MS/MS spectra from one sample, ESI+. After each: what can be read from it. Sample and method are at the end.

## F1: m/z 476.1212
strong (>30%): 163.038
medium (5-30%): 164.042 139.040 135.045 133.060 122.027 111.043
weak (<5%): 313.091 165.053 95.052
Ion formula C19H26NO11S+; adduct and structure open. Confidence 0.97. It comes off at 39 s.

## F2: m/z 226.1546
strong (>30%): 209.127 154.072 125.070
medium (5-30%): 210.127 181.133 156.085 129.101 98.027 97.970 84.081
Ion formula probably C11H20N3O2+. Confidence 0.62. It comes off at 43 s.

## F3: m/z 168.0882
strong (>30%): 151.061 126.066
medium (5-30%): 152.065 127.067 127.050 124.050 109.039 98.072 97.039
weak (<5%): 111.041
C6H10N5O+; most likely C6H9N5O as [M+H]+. No structure assigned. Confidence 1.00. It comes off at 48 s.

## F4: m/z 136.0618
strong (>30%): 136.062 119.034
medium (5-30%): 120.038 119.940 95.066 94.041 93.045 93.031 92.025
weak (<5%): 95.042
Ion formula C5H6N5+; adduct and structure open. Confidence 1.00. It comes off at 51 s.

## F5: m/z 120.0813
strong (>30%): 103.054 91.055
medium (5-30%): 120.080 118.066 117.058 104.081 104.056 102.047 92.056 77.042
Ion formula C8H10N+; adduct and structure open. Possibly formed in the source. Confidence 1.00. It comes off at 66 s.

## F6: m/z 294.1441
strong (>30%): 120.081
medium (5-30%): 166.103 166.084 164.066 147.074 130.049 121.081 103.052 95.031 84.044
C14H20N3O4+; most likely C14H19N3O4 as [M+H]+. No structure assigned. Confidence 0.95. It comes off at 69 s.
Possible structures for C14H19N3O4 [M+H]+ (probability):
- 0.20 Phe-Gln, NC(=O)CCC(NC(=O)C(N)Cc1ccccc1)C(=O)O
- 0.05 Phenylalanyl-Gamma-glutamate, NC(CCC(=O)NC(=O)C(N)Cc1ccccc1)C(=O)O
- 0.04 Gln-Phe, NC(=O)CCC(N)C(=O)NC(Cc1ccccc1)C(=O)O
- 0.03 NC(=O)C(CCC(=O)O)NC(=O)C(N)Cc1ccccc1 (in silico)
- 0.68 something else

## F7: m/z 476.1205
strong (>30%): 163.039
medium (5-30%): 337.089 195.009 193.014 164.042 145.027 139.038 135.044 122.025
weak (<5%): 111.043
Ion formula C19H26NO11S+; adduct and structure open. Confidence 0.97. It comes off at 70 s.

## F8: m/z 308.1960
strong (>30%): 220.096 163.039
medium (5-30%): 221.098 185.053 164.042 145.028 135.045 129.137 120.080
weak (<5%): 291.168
C16H26N3O3+; most likely C16H25N3O3 as [M+H]+. No structure assigned. Confidence 0.96. It comes off at 75 s.
Possible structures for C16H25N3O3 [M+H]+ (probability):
- 0.33 N-caffeoylspermidine, NCCCCNCCCNC(=O)C=Cc1ccc(O)c(O)c1
- 0.14 NCCCNCCCCNC(=O)C=Cc1ccc(O)c(O)c1 (in silico)
- 0.53 something else

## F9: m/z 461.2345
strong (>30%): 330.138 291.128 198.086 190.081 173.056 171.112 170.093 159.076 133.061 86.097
C18H33N6O8+; most likely C18H32N6O8 as [M+H]+. No structure assigned. Confidence 0.97. It comes off at 77 s.

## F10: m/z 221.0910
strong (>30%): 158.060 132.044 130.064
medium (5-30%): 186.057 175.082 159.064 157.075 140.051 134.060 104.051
C11H13N2O3+; most likely C11H12N2O3 as [M+H]+. No structure assigned. Confidence 0.93. It comes off at 83 s.
Possible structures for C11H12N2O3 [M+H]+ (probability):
- 0.39 Oxindolylalanine, NC(CC1C(=O)Nc2ccccc21)C(=O)O
- 0.05 2-amino-3-(3-hydroxyindol-3-yl)propanoic acid, NC(CC1(O)C=Nc2ccccc21)C(=O)O
- 0.04 2-(3-amino-2-oxo-3,4-dihydro-1H-quinolin-4-yl)acetic acid, NC1C(=O)Nc2ccccc2C1CC(=O)O
- 0.03 NC1CC2(O)C(O)c3ccccc3N2C1=O (in silico)
- 0.49 something else

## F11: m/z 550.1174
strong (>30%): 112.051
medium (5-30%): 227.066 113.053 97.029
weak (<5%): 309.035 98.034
C18H25N5O13P+; most likely C18H24N5O13P as [M+H]+. No structure assigned. Confidence 0.95. It comes off at 105 s.
Possible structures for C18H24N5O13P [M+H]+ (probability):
- 0.44 Nc1ccn(C2OC(CO)C(OP(=O)(O)OCC3OC(n4ccc(=O)[nH]c4=O)C(O)C3O)C2O)c(=O)n1
- 0.29 Nc1ccn(C2OC(COP(=O)(O)OC3C(CO)OC(n4ccc(=O)[nH]c4=O)C3O)C(O)C2O)c(=O)n1
- 0.05 Nc1ccn(C2OC(COP(=O)(O)OC3C(O)C(CO)OC3n3ccc(=O)[nH]c3=O)C(O)C2O)c(=O)n1
- 0.22 something else

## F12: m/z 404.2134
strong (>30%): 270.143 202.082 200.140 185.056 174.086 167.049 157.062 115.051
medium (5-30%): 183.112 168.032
C16H30N5O7+; most likely C16H29N5O7 as [M+H]+. No structure assigned. Confidence 0.96. It comes off at 110 s.
Possible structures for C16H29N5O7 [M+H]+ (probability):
- 0.12 CC(C)CC(NC(=O)C(CC(N)=O)NC(=O)C(N)CO)C(=O)NC(C)C(=O)O (in silico)
- 0.04 CCC(C)C(NC(=O)C(CC(N)=O)NC(=O)C(N)CO)C(=O)NC(C)C(=O)O (in silico)
- 0.84 something else

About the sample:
Organism: Solanum tuberosum
MS platform: maXis Impact
Preparation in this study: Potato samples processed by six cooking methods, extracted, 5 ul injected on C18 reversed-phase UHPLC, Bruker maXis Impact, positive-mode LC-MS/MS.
Study design: Metabolites of potato tubers were profiled by C18 LC-MS/MS in positive mode. Six potato types with white, red or purple flesh were compared after six processing methods (raw, baked, fried, chipped, microwaved, steamed), with three replicates each.
Run details: method: C18 reversed-phase, positive polarity, maXis Impact; strain: Purple Majesty; flesh color: Purple; material: potato tuber; treatment: Baked
Project: Potato Metabolites - C18-LC-MS/MS - Positive Polarity
Tags: Potato metabolites
